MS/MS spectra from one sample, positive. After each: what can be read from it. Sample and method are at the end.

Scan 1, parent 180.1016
180.1018	999	C10H14NO2+ precursor
152.0704	31	C8H10NO2+ loss of C2H4
137.9866	12
134.0600	20
114.9701	14
108.0442	33	C6H6NO+ loss of C4H8O
105.0337	24
104.9836	12
103.1271	12
101.0597	420	C5H9O2+ loss of C5H5N
83.0491	79	C5H7O+ loss of C5H7NO
80.0495	630	C5H6N+ loss of C5H8O2
59.0495	22
55.0546	125	C4H7+ loss of C6H7NO2
-> The ion is C10H14NO2+. Confidence 1.00. Retention time: 3.4 min.
Ranked candidates for C10H14NO2 [M]+: 0.15 carboxybutylpyridinium, O=C(O)CCCC[n+]1ccccc1; 0.85 not listed

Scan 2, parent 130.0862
130.0862	343	C6H12NO2+ precursor
120.0325	32
120.0238	62
111.9683	33
107.0010	71
102.0219	55
97.0075	265
88.9523	52
86.0059	27
84.0808	569	C5H10N+ loss of CH2O2
84.0444	999	C4H6NO+ loss of C2H6O
70.9419	58
70.0651	34
56.0498	27
-> The ion is C6H12NO2+. Class: Carboxylic acids and derivatives. Confidence 1.00. Retention time: 3.5 min.

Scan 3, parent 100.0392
100.0392	999	C4H6NO2+ precursor
83.0854	27
83.0127	29	C4H3O2+ loss of NH3
82.0651	36
82.0286	36	C4H4NO+ loss of H2O
82.0139	27
77.0082	55
72.0808	53
72.0444	497	C3H6NO+ loss of CO
58.9981	48
58.9428	34
56.0499	104	C3H6N+ loss of CO2
55.0545	52
55.0182	104	C3H3O+ loss of CH3NO
-> Likely formula C4H5NO2 ([M+H]+, ion C4H6NO2+). Confidence 0.95. Retention time: 3.6 min.
Ranked candidates for C4H5NO2 [M+H]+: 0.36 Succinimide, O=C1CCC(=O)N1; 0.12 5-iminooxolan-2-one, N=C1CCC(=O)O1; 0.52 not listed

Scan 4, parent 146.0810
146.0811	999	C6H12NO3+ precursor
128.1067	141
128.0705	108	C6H10NO2+ loss of H2O
128.0193	100
118.9674	52
101.0597	305	C5H9O2+ loss of CH3NO
100.0755	110	C5H10NO+ loss of CH2O2
90.9475	47
90.0914	61	C4H12NO+ loss of C2O2
87.0441	64	C4H7O2+ loss of C2H5NO
84.0808	267	C5H10N+ loss of CH2O3
83.0491	54	C5H7O+ loss of CH5NO2
60.0810	63	C3H10N+ loss of C3H2O3
55.0547	98	C4H7+ loss of C2H5NO3
-> The ion is C6H12NO3+. Confidence 1.00. Retention time: 3.6 min.

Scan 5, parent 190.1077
190.1074	166	C8H16NO4+ precursor
172.1329	35
172.0967	63	C8H14NO3+ loss of H2O
172.0610	37
148.0604	230	C5H10NO4+ loss of C3H6
144.0656	49	C6H10NO3+ loss of C2H6O
140.0707	82	C7H10NO2+ loss of CH6O2
130.0864	36
130.0499	999	C5H8NO3+ loss of C3H8O
112.0756	157	C6H10NO+ loss of C2H6O3
102.0549	144	C4H8NO2+ loss of C4H8O2
101.0597	90	C5H9O2+ loss of C3H7NO2
90.0549	46	C3H8NO2+ loss of C5H8O2
84.0444	174	C4H6NO+ loss of C4H10O3
-> The ion is C8H16NO4+. Class: Carboxylic acids and derivatives. Confidence 1.00. Retention time: 3.7 min.

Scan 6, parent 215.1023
215.1023	999	C9H15N2O4+ precursor
197.0920	296	C9H13N2O3+ loss of H2O
179.0815	201	C9H11N2O2+ loss of 2 H2O
167.0815	332	C8H11N2O2+ loss of CH4O2
161.0707	117	C9H9N2O+ loss of 3 H2O
155.0807	69	C7H11N2O2+ loss of C2H4O2
149.0710	224	C8H9N2O+ loss of CH6O3
148.0601	47	C5H10NO4+ loss of C4H5N
137.0705	50	C7H9N2O+ loss of C2H6O3
133.0763	74	C8H9N2+ loss of CH6O4
130.0500	83	C5H8NO3+ loss of C4H7NO
84.0442	49	C4H6NO+ loss of C5H9NO3
74.0965	58	C4H12N+ loss of C5H3NO4
72.0809	154	C4H10N+ loss of C5H5NO4
-> Likely formula C9H14N2O4 ([M+H]+, ion C9H15N2O4+). Confidence 0.96. Retention time: 3.8 min.

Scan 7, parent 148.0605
148.0604	92	C5H10NO4+ precursor
130.0499	355	C5H8NO3+ loss of H2O
102.0549	379	C4H8NO2+ loss of CH2O2
85.0282	15	C4H5O2+ loss of CH5NO2
84.0444	999	C4H6NO+ loss of CH2O2 + H2O
56.0498	30	C3H6N+ loss of C2H4O4
-> Neutral formula C5H9NO4 ([M+H]+); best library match glutamic acid, SMILES NC(CCC(=O)O)C(=O)O. Belongs to Organic acids and derivatives > Carboxylic acids and derivatives. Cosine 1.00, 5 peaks. Retention time: 3.8 min.

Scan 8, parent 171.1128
171.1127	999	C8H15N2O2+ precursor
154.0247	61
153.1022	55	C8H13N2O+ loss of H2O
153.0407	594
130.0500	65
123.0915	65	C7H11N2+ loss of CH4O2
110.0350	24
109.0762	67	C6H9N2+ loss of C2H6O2
89.0709	624	C3H9N2O+ loss of C5H6O
85.0761	59	C4H9N2+ loss of C4H6O2
84.0443	33	C4H6NO+ loss of C4H9NO
83.0854	78	C6H11+ loss of C2H4N2O2
72.0444	336	C3H6NO+ loss of C5H9NO
55.0545	26	C4H7+ loss of C4H8N2O2
-> The ion is C8H15N2O2+. Confidence 0.99. Retention time: 3.8 min.

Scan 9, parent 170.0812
170.0811	999	C8H12NO3+ precursor
155.0573	20
152.0706	99	C8H10NO2+ loss of H2O
152.0601	17
142.0863	15	C7H12NO2+ loss of CO
126.0916	19	C7H12NO+ loss of CO2
126.0550	247	C6H8NO2+ loss of C2H4O
124.0757	23	C7H10NO+ loss of CH2O2
124.0394	19	C6H6NO2+ loss of C2H6O
112.0393	34	C5H6NO2+ loss of C3H6O
111.0315	30	C5H5NO2+•
110.0600	15	C6H8NO+ loss of C2H4O2
93.0574	26	C6H7N+•
92.0492	17	C6H6N+ loss of C2H6O3
-> Likely formula C8H11NO3 ([M+H]+, ion C8H12NO3+). Confidence 0.70. Retention time: 3.9 min.
Ranked candidates: 0.16 3-hydroxy-2-(1-hydroxyethyl)-1-methylpyridin-4-one, CC(O)c1c(O)c(=O)ccn1C as [M+H]+; 0.07 1-(2-hydroxyethyl)-3-methoxypyridin-2-one, COc1cccn(CCO)c1=O as [M+H]+; 0.05 1-(2-hydroxyethyl)-2-methylpyridin-1-ium-3,4-diol, Cc1c(O)c(O)cc[n+]1CCO as [M+H]+; 0.72 not listed

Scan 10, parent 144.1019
144.1019	994	C7H14NO2+ precursor
126.0550	64
116.9718	76
102.0549	337	C4H8NO2+ loss of C3H6
98.0964	999	C6H12N+ loss of CH2O2
98.0600	99	C5H8NO+ loss of C2H6O
85.0284	112	C4H5O2+ loss of C3H9N
84.9595	35
84.0808	33
84.0444	594	C4H6NO+ loss of C3H8O
81.0699	26
70.0650	28
60.0445	24
56.0497	84	C3H6N+ loss of C4H8O2
-> The ion is C7H14NO2+. Confidence 1.00. Retention time: 3.9 min.

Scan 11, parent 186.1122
186.1124	491	C9H16NO3+ precursor
168.1019	41	C9H14NO2+ loss of H2O
168.0655	27
158.0128	62
144.0656	43	C6H10NO3+ loss of C3H6
140.1068	42	C8H14NO+ loss of CH2O2
140.0708	65	C7H10NO2+ loss of C2H6O
140.0019	26
138.0546	50	C7H8NO2+ loss of C2H8O
126.0550	158	C6H8NO2+ loss of C3H8O
114.0550	37
85.0285	22
84.0444	49	C4H6NO+ loss of C5H10O2
70.0652	999	C4H8N+ loss of C5H8O3
-> The ion is C9H16NO3+. Confidence 1.00. Retention time: 3.9 min.

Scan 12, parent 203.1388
203.1391	999	C9H19N2O3+ precursor
186.1123	194	C9H16NO3+ loss of NH3
185.1286	118	C9H17N2O2+ loss of H2O
157.1331	278	C8H17N2O+ loss of CH2O2
143.1177	108	C7H15N2O+ loss of C2H4O2
140.1070	154	C8H14NO+ loss of CH5NO2
130.0862	226	C6H12NO2+ loss of C3H7NO
128.1069	715	C7H14NO+ loss of C2H5NO2
126.0908	250	C7H12NO+ loss of C2H7NO2
115.0865	622	C5H11N2O+ loss of C4H8O2
112.0755	234	C6H10NO+ loss of C3H9NO2
102.0913	108	C5H12NO+ loss of C4H7NO2
84.0808	156	C5H10N+ loss of C4H9NO3
70.0652	202	C4H8N+ loss of C5H11NO3
-> Likely formula C9H18N2O3 ([M+H]+, ion C9H19N2O3+). Class: Carboxylic acids and derivatives. Confidence 0.85. Retention time: 3.9 min.

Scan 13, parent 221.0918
221.0919	340	C11H13N2O3+ precursor
204.0660	57	C11H10NO3+ loss of NH3
203.0814	55	C11H11N2O2+ loss of H2O
194.7745	13
186.0549	28
176.0709	18
175.0865	999	C10H11N2O+ loss of CH2O2
158.0600	188	C10H8NO+ loss of CH5NO2
157.0763	42	C10H9N2+ loss of CH2O2 + H2O
149.0989	12
132.0443	45	C8H6NO+ loss of C3H7NO2
130.0652	106	C9H8N+ loss of C2H5NO3
99.0896	10
91.0575	19
-> Likely formula C11H12N2O3 ([M+H]+, ion C11H13N2O3+). Class: Indoles and derivatives. Confidence 0.97. Retention time: 4.1 min.
Ranked candidates for C11H12N2O3 [M+H]+: 0.38 Oxindolylalanine, NC(CC1C(=O)Nc2ccccc21)C(=O)O; 0.04 O=C(O)C1CC2c3ccccc3NOC2N1; 0.04 2-(3-amino-2-oxo-3,4-dihydro-1H-quinolin-4-yl)acetic acid, NC1C(=O)Nc2ccccc2C1CC(=O)O; 0.03 O=C(O)C1CC2(O)c3ccccc3NC2N1; 0.51 not listed

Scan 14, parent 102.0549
102.0550	297	C4H8NO2+ precursor
97.0075	468
87.0678	586
85.0284	206	C4H5O2+ loss of NH3
84.0891	173
84.0443	243	C4H6NO+ loss of H2O
74.0963	116
74.0602	137	C3H8NO+ loss of CO
74.0317	258
73.0284	93	C3H5O2+ loss of CH3N
60.0446	999	C2H6NO+ loss of C2H2O
58.0654	119	C3H8N+ loss of CO2
56.0497	210	C3H6N+ loss of CH2O2
56.0215	154
-> The ion is C4H8NO2+. May be an in-source fragment. Confidence 0.98. Retention time: 4.1 min.

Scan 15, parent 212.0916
212.0913	999	C10H14NO4+ precursor
194.0811	102	C10H12NO3+ loss of H2O
168.1012	11
166.0968	10
126.0549	839	C6H8NO2+ loss of C4H6O2
110.0602	27
108.0443	384	C6H6NO+ loss of C4H8O3
87.0441	625	C4H7O2+ loss of C6H7NO2
-> The ion is C10H14NO4+. Confidence 0.99. Retention time: 4.2 min.
Ranked candidates for C10H13NO4 [M+H]+: 0.16 4-[2-formyl-5-(hydroxymethyl)pyrrol-1-yl]butanoic acid, O=Cc1ccc(CO)n1CCCC(=O)O; 0.08 4-[5-hydroxy-2-(hydroxymethyl)pyridin-1-ium-1-yl]butanoate, O=C([O-])CCC[n+]1cc(O)ccc1CO; 0.03 4-(3-hydroxy-2-methyl-4-oxo-1-pyridinyl)butanoic acid, Cc1c(O)c(=O)ccn1CCCC(=O)O; 0.73 not listed

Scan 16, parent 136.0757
136.0757	999	C8H10NO+ precursor
119.0491	666	C8H7O+ loss of NH3
118.0650	50	C8H8N+ loss of H2O
109.0648	27
107.0492	28
91.0542	977	C7H7+ loss of CH3NO
55.9347	10
-> The ion is C8H10NO+. Confidence 1.00. Retention time: 4.3 min.

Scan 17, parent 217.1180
217.1182	999	C9H17N2O4+ precursor
199.1076	48	C9H15N2O3+ loss of H2O
171.1125	22	C8H15N2O2+ loss of CH2O2
157.1331	14
154.0863	32	C8H12NO2+ loss of CH5NO2
116.0706	457	C5H10NO2+ loss of C4H7NO2
114.0913	124	C6H12NO+ loss of C3H5NO3
114.0662	33
101.0597	51	C5H9O2+ loss of C4H8N2O2
100.0756	44	C5H10NO+ loss of C4H7NO3
86.0964	15
74.0601	137	C3H8NO+ loss of C6H9NO3
72.0808	34	C4H10N+ loss of C5H7NO4
70.0650	25	C4H8N+ loss of C5H9NO4
-> Likely formula C9H16N2O4 ([M+H]+, ion C9H17N2O4+). Class: Carboxylic acids and derivatives. Confidence 0.95. Retention time: 4.4 min.
Ranked candidates for C9H16N2O4 [M+H]+: 0.15 H-thr-pro-oh, CC(O)C(N)C(=O)N1CCCC1C(=O)O; 0.85 not listed

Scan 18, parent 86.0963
86.0964	999	C5H12N+ precursor
71.0729	10
70.0652	9
69.0700	858	C5H9+ loss of NH3
67.0543	13
58.0654	80	C3H8N+ loss of C2H4
57.0576	232
56.0498	53	C3H6N+ loss of C2H6
53.0026	18
-> The ion is C5H12N+. Confidence 1.00. Retention time: 4.4 min.

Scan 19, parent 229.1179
229.1172	725	C10H17N2O4+ precursor
211.1077	237	C10H15N2O3+ loss of H2O
211.0771	38
187.0078	73
184.0968	56	C9H14NO3+ loss of CH3NO
183.1129	999	C9H15N2O2+ loss of CH2O2
144.9610	289
142.0858	51	C7H12NO2+ loss of C3H5NO2
126.0549	55	C6H8NO2+ loss of C4H9NO2
118.0862	578	C5H12NO2+ loss of C5H5NO2
116.9663	42
84.0443	411	C4H6NO+ loss of C6H11NO3
83.0603	61	C4H7N2+ loss of C6H10O4
72.0808	418	C4H10N+ loss of C6H7NO4
-> The ion is C10H17N2O4+. Class: Carboxylic acids and derivatives. Confidence 1.00. Retention time: 4.4 min.

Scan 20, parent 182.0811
182.0810	83	C9H12NO3+ precursor
165.0545	605	C9H9O3+ loss of NH3
147.0439	179	C9H7O2+ loss of H2O + NH3
136.0757	999	C8H10NO+ loss of CH2O2
123.0440	286	C7H7O2+ loss of C2H5NO
121.0646	11	C8H9O+ loss of CH3NO2
119.0491	150	C8H7O+ loss of CH5NO2
95.0491	13	C6H7O+ loss of C3H5NO2
91.0543	30	C7H7+ loss of C2H5NO3
-> Level 2: Tyrosine | C9H11NO3 | [M+H]+ | c1cc(CC(N)C(=O)O)ccc1O. Class: Organic acids and derivatives / Carboxylic acids and derivatives. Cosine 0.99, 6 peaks. Retention time: 4.5 min.

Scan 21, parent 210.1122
210.1123	999	C11H16NO3+ precursor
192.0655	63
164.0702	9
124.0393	13
110.0600	807	C6H8NO+ loss of C5H8O2
101.0597	307	C5H9O2+ loss of C6H7NO
94.0649	8
83.0491	49	C5H7O+ loss of C6H9NO2
59.0494	15
55.0545	87	C4H7+ loss of C7H9NO3
-> The ion is C11H16NO3+. Confidence 0.99. Retention time: 4.5 min.

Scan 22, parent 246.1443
229.1182	524	C10H17N2O4+ loss of NH3
228.1344	999	C10H18N3O3+ loss of H2O
228.0767	37
211.1077	63	C10H15N2O3+ loss of H2O + NH3
202.0972	119
200.0819	107
183.1128	587	C9H15N2O2+ loss of CH5NO2
182.1285	75	C9H16N3O+ loss of CH2O2 + H2O
174.1026	316	C10H12N3+ loss of H8O4
118.0862	232	C5H12NO2+ loss of C5H8N2O2
101.0707	42	C4H9N2O+ loss of C6H11NO3
84.0443	122	C4H6NO+ loss of C6H14N2O3
83.0602	103	C4H7N2+ loss of C6H13NO4
72.0808	118	C4H10N+ loss of C6H10N2O4
-> Likely formula C10H19N3O4 ([M+H]+, ion C10H20N3O4+). Class: Carboxylic acids and derivatives. Confidence 0.99. Retention time: 4.5 min.
Ranked candidates for C10H19N3O4 [M+H]+: 0.24 Glutaminyl-Valine, CC(C)C(NC(=O)C(N)CCC(N)=O)C(=O)O; 0.76 not listed

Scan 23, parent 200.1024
200.1029	999	C8H14N3O3+ precursor
182.1156	40
182.0926	386	C8H12N3O2+ loss of H2O
165.0663	80	C8H9N2O2+ loss of H2O + NH3
156.0652	11
154.0977	24	C7H12N3O+ loss of CH2O2
154.0870	13
138.1023	39	C7H12N3+ loss of CH2O3
113.0710	17	C5H9N2O+ loss of C3H5NO2
100.0757	16	C5H10NO+ loss of C3H4N2O2
86.0600	15
84.0807	12
74.0965	18	C4H12N+ loss of C4H2N2O3
70.0653	26	C4H8N+ loss of C4H6N2O3
-> Likely formula C8H13N3O3 ([M+H]+, ion C8H14N3O3+). Confidence 0.84. Retention time: 4.5 min.

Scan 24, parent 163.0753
163.0752	999	C10H11O2+ precursor
145.0648	578	C10H9O+ loss of H2O
135.1177	16
135.0799	45	C9H11O+ loss of CO
133.0647	17
121.0648	30	C8H9O+ loss of C2H2O
117.0698	358	C9H9+ loss of CH2O2
115.0542	36	C9H7+ loss of CH4O2
105.0335	16
98.9473	16
91.0578	39
84.9600	18
79.0542	15
71.9652	16
-> The ion is C10H11O2+. Confidence 1.00. Retention time: 4.5 min.

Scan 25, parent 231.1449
231.1460	999	C9H19N4O3+ precursor
214.1188	171	C9H16N3O3+ loss of NH3
186.0761	83
175.1191	76	C6H15N4O2+ loss of C3H4O
172.0967	220	C8H14NO3+ loss of CH5N3
171.1130	85	C8H15N2O2+ loss of CH4N2O
158.0928	73	C6H12N3O2+ loss of C3H7NO
158.0810	246	C7H12NO3+ loss of C2H7N3
140.0704	194	C7H10NO2+ loss of C2H9N3O
128.1071	36	C7H14NO+ loss of C2H5N3O2
116.0709	47	C5H10NO2+ loss of C4H9N3O
115.0866	52	C5H11N2O+ loss of C4H8N2O2
113.0710	61	C5H9N2O+ loss of C4H10N2O2
70.0652	78	C4H8N+ loss of C5H11N3O3
-> Likely formula C9H18N4O3 ([M+H]+, ion C9H19N4O3+). Class: Carboxylic acids and derivatives. Confidence 0.97. Retention time: 4.6 min.

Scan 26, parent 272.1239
272.1243	999	C11H18N3O5+ precursor
254.1386	27
254.1140	321	C11H16N3O4+ loss of H2O
242.1133	145	C10H16N3O4+ loss of CH2O
226.1185	14	C10H16N3O3+ loss of CH2O2
212.1030	150	C9H14N3O3+ loss of C2H4O2
209.9866	18
168.0769	31	C7H10N3O2+ loss of C4H8O3
162.1133	28	C7H16NO3+ loss of C4H2N2O2
142.0510	15
120.9131	15
111.0442	48	C6H7O2+ loss of C5H11N3O3
87.0438	18	C4H7O2+ loss of C7H11N3O3
81.0335	15	C5H5O+ loss of C6H13N3O4
-> Likely formula C11H17N3O5 ([M+H]+, ion C11H18N3O5+). Confidence 0.84. Retention time: 4.6 min.

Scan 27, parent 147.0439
147.0440	409	C9H7O2+ precursor
128.9506	47
125.0709	18
123.9644	11
119.0491	999	C8H7O+ loss of CO
112.0757	13
103.0542	64	C8H7+ loss of CO2
101.1154	11
91.0542	143	C7H7+ loss of C2O2
88.9684	11
86.0601	12
84.0808	23
65.0387	10
-> The ion is C9H7O2+. May be an in-source fragment. Confidence 1.00. Retention time: 4.6 min.

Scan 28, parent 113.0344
113.0344	999	C4H5N2O2+ precursor
96.0079	163	C4H2NO2+ loss of NH3
95.0491	6
95.0238	23	C4H3N2O+ loss of H2O
95.0127	10
85.0283	29
71.9402	8
71.9292	6
71.0128	13	C3H3O2+ loss of CH2N2
70.0288	280	C3H4NO+ loss of HNCO
69.0448	6
69.0335	5
67.0544	9
57.0337	8
-> The ion is C4H5N2O2+. Confidence 1.00. Retention time: 4.7 min.

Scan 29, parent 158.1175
158.1173	999	C8H16NO2+ precursor
140.1069	182	C8H14NO+ loss of H2O
140.0703	52
130.0864	61	C6H12NO2+ loss of C2H4
125.0025	260
112.1120	130	C7H14N+ loss of CH2O2
112.0756	94	C6H10NO+ loss of C2H6O
106.9917	62
102.0548	59	C4H8NO2+ loss of C4H8
98.0962	91	C6H12N+ loss of C2H4O2
90.0549	231	C3H8NO2+ loss of C5H8
86.0964	89	C5H12N+ loss of C3H4O2
84.0806	55	C5H10N+ loss of C3H6O2
69.0699	308	C5H9+ loss of C3H7NO2
-> The ion is C8H16NO2+. Confidence 1.00. Retention time: 4.7 min.

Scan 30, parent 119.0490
119.0490	433	C8H7O+ precursor
117.0702	13
116.9662	42
108.9581	14
91.0541	999	C7H7+ loss of CO
90.9476	42
82.9414	13
79.0542	11
73.0841	37
73.0284	10
72.9370	45
65.0387	38
59.9303	90
56.9423	21
-> The ion is C8H7O+. May be an in-source fragment. Confidence 1.00. Retention time: 4.8 min.

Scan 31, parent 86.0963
86.0964	999	C5H12N+ precursor
69.0700	601	C5H9+ loss of NH3
67.0543	18
58.0655	48	C3H8N+ loss of C2H4
57.0576	135
56.0499	42	C3H6N+ loss of C2H6
53.0025	34
-> The ion is C5H12N+. Confidence 1.00. Retention time: 4.8 min.

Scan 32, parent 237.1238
237.1232	999	C12H17N2O3+ precursor
220.0966	561	C12H14NO3+ loss of NH3
191.0815	249	C10H11N2O2+ loss of C2H6O
161.0598	63	C10H9O2+ loss of C2H8N2O
146.0600	219	C9H8NO+ loss of C3H9NO2
137.0598	158	C8H9O2+ loss of C4H8N2O
130.0499	220	C5H8NO3+ loss of C7H9N
126.0549	47	C6H8NO2+ loss of C6H9NO
108.0443	379	C6H6NO+ loss of C6H11NO2
96.0441	23	C5H6NO+ loss of C7H11NO2
89.0789	37
88.0756	49	C4H10NO+ loss of C8H7NO2
84.0443	49	C4H6NO+ loss of C8H11NO2
70.0651	24	C4H8N+ loss of C8H9NO3
-> The ion is C12H17N2O3+. Confidence 0.98. Retention time: 4.9 min.

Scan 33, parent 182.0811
182.0805	156	C9H12NO3+ precursor
165.0546	588	C9H9O3+ loss of NH3
164.0709	18
154.0976	29
154.0862	23
147.0440	157	C9H7O2+ loss of H2O + NH3
139.9821	64
136.0757	999	C8H10NO+ loss of CH2O2
123.0440	263	C7H7O2+ loss of C2H5NO
119.0491	127	C8H7O+ loss of CH5NO2
116.9658	33
108.0443	11
91.0544	33	C7H7+ loss of C2H5NO3
-> [M+H]+ of Tyrosine (C9H11NO3); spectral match. NC(Cc1ccc(O)cc1)C(=O)O. Belongs to Carboxylic acids and derivatives. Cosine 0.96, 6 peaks. Retention time: 4.9 min.

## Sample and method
Organism or sample type: Homo sapiens
Preparation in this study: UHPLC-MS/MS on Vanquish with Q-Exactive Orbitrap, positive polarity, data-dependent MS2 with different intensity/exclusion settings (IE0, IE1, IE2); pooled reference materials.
Treatment: vegan diet
Material: stool
Method: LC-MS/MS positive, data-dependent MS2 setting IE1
Extract: lyophilized
Title: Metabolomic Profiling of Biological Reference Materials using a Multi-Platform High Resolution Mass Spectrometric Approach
Tags: Metabolomics, Biofluid
